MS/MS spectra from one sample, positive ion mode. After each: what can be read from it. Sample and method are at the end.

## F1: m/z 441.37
67.055   12 [C5H7+]
69.071   20 [C5H9+]
81.071   52 [C6H9+]
83.086   17 [C6H11+]
93.070   30 [C7H9+]
95.086   100 [C7H11+]
96.089   14
105.070   25 [C8H9+]
107.086   56 [C8H11+]
109.102   75 [C8H13+]
119.086   40 [C9H11+]
121.102   57
122.105   13
123.117   43
131.086   12
133.101   46
135.117   54
137.133   37 [C10H17+]
145.102   32
147.117   40
149.133   38 [C11H17+]
157.102   11
159.117   28
161.133   38 [C12H17+]
163.148   20 [C12H19+]
173.133   28 [C13H17+]
175.149   29 [C13H19+]
177.164   17 [C13H21+]
185.133   12
187.148   29 [C14H19+]
189.164   26 [C14H21+]
191.180   35 [C14H23+]
201.164   21 [C15H21+]
202.168   11
203.180   30 [C15H23+]
215.180   23 [C16H23+]
-> [M+H]+ of C30H48O2. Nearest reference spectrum 22-Hydoxy-2-hopen-1-one, CC(C)(O)C1CCC2(C)C1CCC1(C)C2CCC2C3(C)C(=O)C=CC(C)(C)C3CCC21C; the fit is partial, so an isomer is as likely. Retention time: 365 s.

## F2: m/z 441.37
69.071   34 [C5H9+]
81.071   55 [C6H9+]
83.086   22 [C6H11+]
93.070   29 [C7H9+]
95.050   71
95.086   100 [C7H11+]
96.053   25
105.070   32 [C8H9+]
107.086   61 [C8H11+]
109.102   66 [C8H13+]
119.086   59 [C9H11+]
121.102   62
123.117   34
133.101   50
135.117   64
137.133   23 [C10H17+]
145.101   31
147.117   42
149.133   45 [C11H17+]
159.117   34
161.133   40 [C12H17+]
163.149   40 [C12H19+]
173.133   33 [C13H17+]
175.148   51 [C13H19+]
177.128   13
177.164   21 [C13H21+]
185.133   16
187.148   43 [C14H19+]
189.164   69 [C14H21+]
191.180   30 [C14H23+]
201.164   54 [C15H21+]
203.180   29 [C15H23+]
215.179   35 [C16H23+]
229.195   26
233.154   14
241.196   13
-> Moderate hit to 22-Hydoxy-2-hopen-1-one, CC(C)(O)C1CCC2(C)C1CCC1(C)C2CCC2C3(C)C(=O)C=CC(C)(C)C3CCC21C; C30H48O2 as [M+H]+. The formula is firmer than the structure. Could also be Soyaspongenol C (CC1(C)C=CC2(C)CCC3(C)C(=CCC4C5(C)CCC(O)C(C)(CO)C5CCC43C)C2C1). Retention time: 369 s.

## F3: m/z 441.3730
67.055   10 [C5H7+]
69.071   14 [C5H9+]
81.070   78 [C6H9+]
83.086   16 [C6H11+]
93.070   27 [C7H9+]
95.086   100 [C7H11+]
97.102   10
105.070   17 [C8H9+]
107.086   50 [C8H11+]
109.102   55 [C8H13+]
119.086   42 [C9H11+]
121.101   57
123.117   43
133.102   31
135.117   58
137.133   68 [C10H17+]
145.102   28
147.117   38
149.133   34 [C11H17+]
159.117   30
161.133   46 [C12H17+]
163.148   26 [C12H19+]
173.133   24 [C13H17+]
175.148   23 [C13H19+]
177.164   19 [C13H21+]
185.133   13
187.149   37 [C14H19+]
189.164   28 [C14H21+]
191.179   25 [C14H23+]
199.149   11 [C15H19+]
201.164   22 [C15H21+]
203.180   18 [C15H23+]
215.180   19 [C16H23+]
227.180   11
229.196   28
243.210   17
-> Tentative: 22-Hydoxy-2-hopen-1-one (C30H48O2, [M+H]+), CC(C)(O)C1CCC2(C)C1CCC1(C)C2CCC2C3(C)C(=O)C=CC(C)(C)C3CCC21C, or a close isomer. The spectrum does not separate it from Soyaspongenol C (CC1(C)C=CC2(C)CCC3(C)C(=CCC4C5(C)CCC(O)C(C)(CO)C5CCC43C)C2C1). Retention time: 351 s.

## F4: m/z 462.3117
64.044   27
69.071   47
109.101   6
130.065   16 [C9H8N+]
196.113   8 [C14H14N+]
198.128   63 [C14H16N+]
210.128   29 [C15H16N+]
211.135   31 [C15H17N+•]
212.142   10
224.142   7
236.143   7 [C17H18N+]
264.175   16 [C19H22N+]
265.182   7
266.190   63 [C19H24N+]
267.193   9
270.124   68 [C15H16N3O2+]
271.127   9
278.190   26 [C20H24N+]
279.197   33 [C20H25N+•]
280.202   8
282.124   17 [C16H16N3O2+]
334.253   31 [C24H32N+]
335.256   7
338.186   100 [C20H24N3O2+]
339.188   12
350.185   8 [C21H24N3O2+]
406.248   52 [C25H32N3O2+]
407.251   9
-> Formula C29H39N3O2, ion [M+H]+. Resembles echinulin (C=CC(C)(C)c1[nH]c2c(CC=C(C)C)cc(CC=C(C)C)cc2c1CC1NC(=O)C(C)NC1=O) but not peak for peak; possibly an isomer. Belongs to Organic acids and derivatives / Carboxylic acids and derivatives. Retention time: 367 s.

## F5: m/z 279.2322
55.055   7 [C4H7+]
57.071   5 [C4H9+]
64.067   7
64.071   6
67.055   75 [C5H7+]
69.071   16 [C5H9+]
79.055   7 [C6H7+]
81.071   100 [C6H9+]
83.086   10 [C6H11+]
93.071   15 [C7H9+]
95.086   89 [C7H11+]
97.102   4 [C7H13+]
107.086   11 [C8H11+]
109.102   35 [C8H13+]
121.102   15
123.117   17
131.086   6 [C10H11+]
133.102   4
135.117   10
137.133   9 [C10H17+]
145.101   5
149.024   15
149.133   6 [C11H17+]
173.133   5
-> FA 18:2;O, C18H32O3, [M+H-H2O]+ (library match). Belongs to fatty acid. Retention time: 344 s.

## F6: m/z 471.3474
81.070   6 [C6H9+]
95.086   23 [C7H11+]
105.070   11
107.086   15 [C8H11+]
109.102   12 [C8H13+]
119.086   15 [C9H11+]
121.102   16
123.117   10
133.101   13
135.117   26
147.117   6
149.133   7 [C11H17+]
161.133   10 [C12H17+]
163.149   7 [C12H19+]
173.133   8 [C13H17+]
175.148   46 [C13H19+]
177.164   15 [C13H21+]
187.148   9 [C14H19+]
189.164   100 [C14H21+]
190.167   9
191.180   12 [C14H23+]
199.148   11 [C15H19+]
201.164   7
207.175   13 [C14H23O+]
213.164   7 [C16H21+]
217.159   60 [C15H21O+]
227.179   8 [C17H23+]
235.170   48 [C15H23O2+]
236.173   8
253.195   10 [C19H25+]
271.206   30 [C19H27O+]
317.211   14 [C20H29O3+]
407.331   16 [C29H43O+]
425.342   81 [C29H45O2+]
426.345   20
471.347   87 [C30H47O4+ precursor]
-> Level 3: C30H46O4 | [M+H]+ | Enoxolone or isomer | CC1(C(=O)O)CCC2(C)CCC3(C)C(=C2C1)CC(=O)C1C2(C)CCC(O)C(C)(C)C2CCC13C The spectrum does not separate it from CC1(C(=O)O)CCC2(C)CCC3(C)C(=CC(=O)C4C5(C)CCC(O)C(C)(C)C5CCC43C)C2C1. Retention time: 344 s.

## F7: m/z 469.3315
95.086   66 [C7H11+]
105.070   10
107.086   10 [C8H11+]
109.101   14
119.086   21 [C9H11+]
121.101   15
123.117   9
133.101   14
135.117   9
147.117   16
149.132   9
163.148   10
173.132   14
175.148   33 [C13H19+]
177.127   11
177.164   11 [C13H21+]
187.148   25
189.164   91 [C14H21+]
190.167   9
191.143   11
199.148   11
205.159   22 [C14H21O+]
207.174   14
215.143   14
217.159   52 [C15H21O+]
227.179   8
233.154   37 [C15H21O2+]
235.169   20
253.195   10
271.206   23
317.210   11 [C20H29O3+]
405.315   24 [C29H41O+]
423.326   100 [C29H43O2+]
424.330   22
451.321   16 [C30H43O3+]
469.331   78 [C30H45O4+ precursor]
-> Level 3: C30H44O4 | [M+H]+ | CC1(C(=O)O)CCC2(C)CCC3(C)C(=C2C1)CC(=O)C1C2(C)CCC(=O)C(C)(C)C2CCC13C or isomer. Retention time: 367 s.

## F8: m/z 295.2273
55.055   34 [C4H7+]
57.071   36 [C4H9+]
67.055   89 [C5H7+]
69.071   82 [C5H9+]
71.086   19 [C5H11+]
79.055   58 [C6H7+]
81.034   60 [C5H5O+]
81.071   94 [C6H9+]
83.050   26 [C5H7O+]
83.086   40 [C6H11+]
91.055   25 [C7H7+]
93.070   77 [C7H9+]
95.050   74 [C6H7O+]
95.086   51 [C7H11+]
97.102   26 [C7H13+]
105.070   29 [C8H9+]
107.086   63 [C8H11+]
109.065   14 [C7H9O+]
109.102   55 [C8H13+]
111.081   9 [C7H11O+]
119.086   29 [C9H11+]
121.101   39
123.117   22
125.097   22 [C8H13O+]
133.101   54
135.081   8 [C9H11O+]
135.117   28
147.117   32
149.132   9 [C11H17+]
151.112   100 [C10H15O+]
157.102   9 [C12H13+]
161.133   21 [C12H17+]
165.128   35 [C11H17O+]
179.144   8 [C12H19O+]
218.869   9
277.216   22 [C18H29O2+]
-> FA 18:3;O, C18H30O3, [M+H]+ (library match). Belongs to fatty acid. Retention time: 358 s.

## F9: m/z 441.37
69.070   15 [C5H9+]
81.070   47 [C6H9+]
83.086   15 [C6H11+]
93.070   32 [C7H9+]
95.086   100 [C7H11+]
105.070   31 [C8H9+]
107.086   68 [C8H11+]
109.102   83 [C8H13+]
119.086   49 [C9H11+]
121.101   75
123.117   40
133.101   48
135.117   67
137.133   21 [C10H17+]
145.102   39
147.117   57
149.133   34 [C11H17+]
159.117   63
161.133   84 [C12H17+]
163.148   35 [C12H19+]
171.117   13 [C13H15+]
173.133   35 [C13H17+]
175.148   38 [C13H19+]
177.164   16 [C13H21+]
185.133   14
187.148   36 [C14H19+]
189.164   54 [C14H21+]
191.179   22 [C14H23+]
201.164   32 [C15H21+]
203.180   28 [C15H23+]
205.159   20
215.180   31 [C16H23+]
219.174   18 [C15H23O+]
229.195   14
255.210   14
367.300   15
-> Level 2: 22-Hydoxy-2-hopen-1-one | C30H48O2 | [M+H]+ | OC(C)(C)C1CCC2(C)C1CCC1(C)C2CCC2C3(C)C(=O)C=CC(C)(C)C3CCC21C The spectrum does not separate it from Soyaspongenol C (CC1(C)C=CC2(C)CCC3(C)C(=CCC4C5(C)CCC(O)C(C)(CO)C5CCC43C)C2C1). Retention time: 359 s.

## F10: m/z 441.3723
67.055   17 [C5H7+]
69.070   25 [C5H9+]
81.070   52 [C6H9+]
83.086   17 [C6H11+]
93.070   27 [C7H9+]
95.086   100 [C7H11+]
97.102   10
105.070   19 [C8H9+]
107.086   69 [C8H11+]
109.102   74 [C8H13+]
119.086   38 [C9H11+]
121.101   58
123.117   46
133.101   41
135.117   56
137.133   28 [C10H17+]
145.101   21
147.117   42
149.133   47 [C11H17+]
159.117   30
161.133   35 [C12H17+]
163.148   33 [C12H19+]
173.133   25 [C13H17+]
175.148   30 [C13H19+]
177.164   25 [C13H21+]
187.148   25 [C14H19+]
189.164   37 [C14H21+]
191.180   26 [C14H23+]
201.164   25 [C15H21+]
203.144   10
203.179   27 [C15H23+]
205.159   12
213.163   13 [C16H21+]
215.179   18 [C16H23+]
217.195   18 [C16H25+]
423.325   10
-> Level 2: 22-Hydoxy-2-hopen-1-one | C30H48O2 | [M+H]+ | CC(C)(O)C1CCC2(C)C1CCC1(C)C2CCC2C3(C)C(=O)C=CC(C)(C)C3CCC21C. Retention time: 355 s.

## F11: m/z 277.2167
55.055   15 [C4H7+]
57.071   5 [C4H9+]
67.055   36 [C5H7+]
69.071   20 [C5H9+]
71.086   39 [C5H11+]
79.055   55 [C6H7+]
81.071   57 [C6H9+]
83.050   5
83.086   15 [C6H11+]
91.055   16 [C7H7+]
93.070   100 [C7H9+]
95.050   6 [C6H7O+]
95.086   42 [C7H11+]
97.066   6 [C6H9O+]
97.102   6 [C7H13+]
99.081   18 [C6H11O+]
105.070   16 [C8H9+]
107.086   75 [C8H11+]
109.102   20 [C8H13+]
119.086   19 [C9H11+]
121.102   64
123.117   5
131.086   7 [C10H11+]
133.101   14
135.117   77
145.101   5
147.117   13
149.133   21 [C11H17+]
151.112   15 [C10H15O+]
159.117   4
161.133   14 [C12H17+]
163.112   5 [C11H15O+]
179.143   15 [C12H19O+]
221.154   5
235.170   14 [C15H23O2+]
277.217   26 [C18H29O2+ precursor]
-> FA 18:3;O, C18H30O3, [M+H-H2O]+ (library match). Belongs to fatty acid. Retention time: 350 s.

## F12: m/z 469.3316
95.086   59 [C7H11+]
105.070   15
107.086   12 [C8H11+]
109.102   15
119.086   23 [C9H11+]
121.102   18
123.117   8
133.102   10
135.117   9
147.117   14
149.133   11
161.132   9
163.148   14
173.133   15
175.148   32 [C13H19+]
177.128   10
177.163   8 [C13H21+]
187.149   20
189.164   88 [C14H21+]
191.143   8
191.180   9
199.148   12
205.158   25 [C14H21O+]
207.174   10
213.164   9
215.143   14
217.159   40 [C15H21O+]
233.154   35 [C15H21O2+]
235.169   17
253.195   8
271.206   28
405.315   21 [C29H41O+]
423.326   100 [C29H43O2+]
424.330   24
451.321   16 [C30H43O3+]
469.332   73 [C30H45O4+ precursor]
-> C30H44O4, [M+H]+: CC1(C(=O)O)CCC2(C)CCC3(C)C(=C2C1)CC(=O)C1C2(C)CCC(=O)C(C)(C)C2CCC13C or an isomer (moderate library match). Retention time: 370 s.

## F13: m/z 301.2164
55.055   2
64.065   4
69.070   1
81.070   1
83.086   3 [C6H11+]
95.086   1
97.102   1
109.102   1
123.117   6
149.060   1
149.133   1
163.076   6 [C10H11O2+]
165.091   5
171.081   3 [C12H11O+]
175.076   4
185.096   1 [C13H13O+]
187.112   1
189.091   1
191.106   2
199.113   2 [C14H15O+]
203.107   1
205.122   4 [C13H17O2+]
213.127   3 [C15H17O+]
217.122   2
219.138   1
227.143   1
231.138   1
241.160   2 [C17H21O+]
259.169   12 [C17H23O2+]
260.172   1
301.216   100 [C20H29O2+ precursor]
-> Formula C20H28O2, ion [M+H]+. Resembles Sugiol (CC(C)c1cc2c(cc1O)C1(C)CCCC(C)(C)C1CC2=O) but not peak for peak; possibly an isomer. Belongs to Lipids and lipid-like molecules > Prenol lipids. Retention time: 337 s.

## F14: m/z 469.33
81.070   38 [C6H9+]
93.071   26 [C7H9+]
95.086   77 [C7H11+]
105.071   31 [C8H9+]
107.086   61 [C8H11+]
109.102   53 [C8H13+]
119.086   80 [C9H11+]
121.101   56
123.117   32
133.101   63
135.117   52
145.101   53
147.117   56
149.133   37 [C11H17+]
159.117   76
161.132   50 [C12H17+]
163.149   39 [C12H19+]
173.132   52 [C13H17+]
175.113   24 [C12H15O+]
175.148   100 [C13H19+]
177.127   67 [C12H17O+]
177.163   37 [C13H21+]
187.148   71 [C14H19+]
189.128   31
189.164   96 [C14H21+]
191.143   41
199.148   49 [C15H19+]
201.164   51
203.144   29
205.159   36
213.163   30
215.144   29 [C15H19O+]
217.159   56 [C15H21O+]
405.316   60
451.321   46 [C30H43O3+]
469.334   37 [C30H45O4+ precursor]
-> Level 3: C30H44O4 | [M+H]+ | CC1(C(=O)O)CCC2(C)CCC3(C)C(=C2C1)CC(=O)C1C2(C)CCC(=O)C(C)(C)C2CCC13C or isomer. Retention time: 347 s.

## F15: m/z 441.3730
64.072   20
67.055   12 [C5H7+]
69.070   18 [C5H9+]
81.070   66 [C6H9+]
83.086   13 [C6H11+]
93.070   18 [C7H9+]
95.086   100 [C7H11+]
105.070   19 [C8H9+]
107.086   38 [C8H11+]
109.102   53 [C8H13+]
119.086   30 [C9H11+]
121.101   40
123.117   41
133.101   26
135.117   47
137.133   57 [C10H17+]
145.101   19
147.117   30
149.133   29 [C11H17+]
159.117   24
161.133   24 [C12H17+]
163.148   17 [C12H19+]
173.132   16 [C13H17+]
175.148   15 [C13H19+]
185.133   17
187.148   28 [C14H19+]
189.127   12
189.164   17 [C14H21+]
191.143   14
191.179   20 [C14H23+]
199.149   12 [C15H19+]
201.164   13 [C15H21+]
203.180   20 [C15H23+]
219.138   15
233.154   13
423.323   15
-> Tentative: 22-Hydoxy-2-hopen-1-one (C30H48O2, [M+H]+), CC(C)(O)C1CCC2(C)C1CCC1(C)C2CCC2C3(C)C(=O)C=CC(C)(C)C3CCC21C, or a close isomer. Retention time: 348 s.

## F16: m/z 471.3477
64.034   12
64.037   11
81.070   10 [C6H9+]
93.070   6 [C7H9+]
95.086   22 [C7H11+]
105.070   8
107.086   10 [C8H11+]
109.102   14 [C8H13+]
119.086   17 [C9H11+]
121.101   18
123.117   9
133.102   9
135.117   26
137.133   7
147.117   7
149.133   6 [C11H17+]
161.132   11 [C12H17+]
173.133   9 [C13H17+]
175.148   41 [C13H19+]
177.164   13 [C13H21+]
187.149   8
189.164   76 [C14H21+]
190.168   9
191.181   11 [C14H23+]
199.148   10 [C15H19+]
201.164   8
207.175   9
217.159   47 [C15H21O+]
235.169   44 [C15H23O2+]
253.197   8 [C19H25+]
271.206   23 [C19H27O+]
317.210   12 [C20H29O3+]
407.332   15 [C29H43O+]
425.342   74 [C29H45O2+]
426.346   16
471.348   100 [C30H47O4+ precursor]
-> [M+H]+ of C30H46O4. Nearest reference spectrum enoxolone, CC1(C(=O)O)CCC2(C)CCC3(C)C(=CC(=O)C4C5(C)CCC(O)C(C)(C)C5CCC43C)C2C1; the fit is partial, so an isomer is as likely. The isomer CC1(C(=O)O)CCC2(C)CCC3(C)C(=C2C1)CC(=O)C1C2(C)CCC(O)C(C)(C)C2CCC13C fits about as well. (Lipids and lipid-like molecules > Prenol lipids). Retention time: 347 s.

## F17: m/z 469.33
81.070   68 [C6H9+]
93.070   39 [C7H9+]
95.086   100 [C7H11+]
105.070   41 [C8H9+]
107.086   70 [C8H11+]
109.102   62 [C8H13+]
119.086   54 [C9H11+]
121.101   82
123.117   26
131.086   34 [C10H11+]
133.101   72
135.117   66
145.101   37
147.117   49
149.096   24 [C10H13O+]
149.132   42 [C11H17+]
159.117   49
161.132   58 [C12H17+]
163.148   27 [C12H19+]
171.116   32 [C13H15+]
173.133   68 [C13H17+]
175.148   63 [C13H19+]
185.132   59
187.148   63 [C14H19+]
189.128   25
189.163   42 [C14H21+]
199.148   39 [C15H19+]
201.164   46
203.143   26
205.159   30
213.164   28
215.143   25 [C15H19O+]
233.154   42
293.226   25
451.323   33 [C30H43O3+]
469.330   27 [C30H45O4+ precursor]
-> [M+H]+ of C30H44O4; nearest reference CC1(C(=O)O)CCC2(C)CCC3(C)C(=C2C1)CC(=O)C1C2(C)CCC(=O)C(C)(C)C2CCC13C, or a close isomer. Retention time: 333 s.

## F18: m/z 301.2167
83.086   6 [C6H11+]
121.029   6
123.117   19
163.076   10 [C10H11O2+]
171.081   20 [C12H11O+]
175.076   5
185.096   7 [C13H13O+]
199.112   6 [C14H15O+]
217.122   5
241.159   7 [C17H21O+]
259.170   100 [C17H23O2+]
260.173   13
301.216   6 [C20H29O2+ precursor]
-> C20H28O2, [M+H]+: Sugiol or an isomer (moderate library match). CC(C)c1cc2c(cc1O)C1(C)CCCC(C)(C)C1CC2=O. Class: Prenol lipids. Retention time: 370 s.

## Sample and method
Organism or sample type: Euphorbiaceae
MS platform: Q-Exactive Plus
Study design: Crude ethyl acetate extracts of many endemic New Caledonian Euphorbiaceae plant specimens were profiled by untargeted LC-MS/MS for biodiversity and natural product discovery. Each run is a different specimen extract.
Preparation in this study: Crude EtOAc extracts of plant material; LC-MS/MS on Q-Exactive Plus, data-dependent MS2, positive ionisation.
Material: plant crude extract
Extract: ethyl acetate
Setting: New Caledonia
Method: Q-Exactive Plus, ddMS2, positive mode
Project: New Caledonian Euphorbiaceae part2
Repository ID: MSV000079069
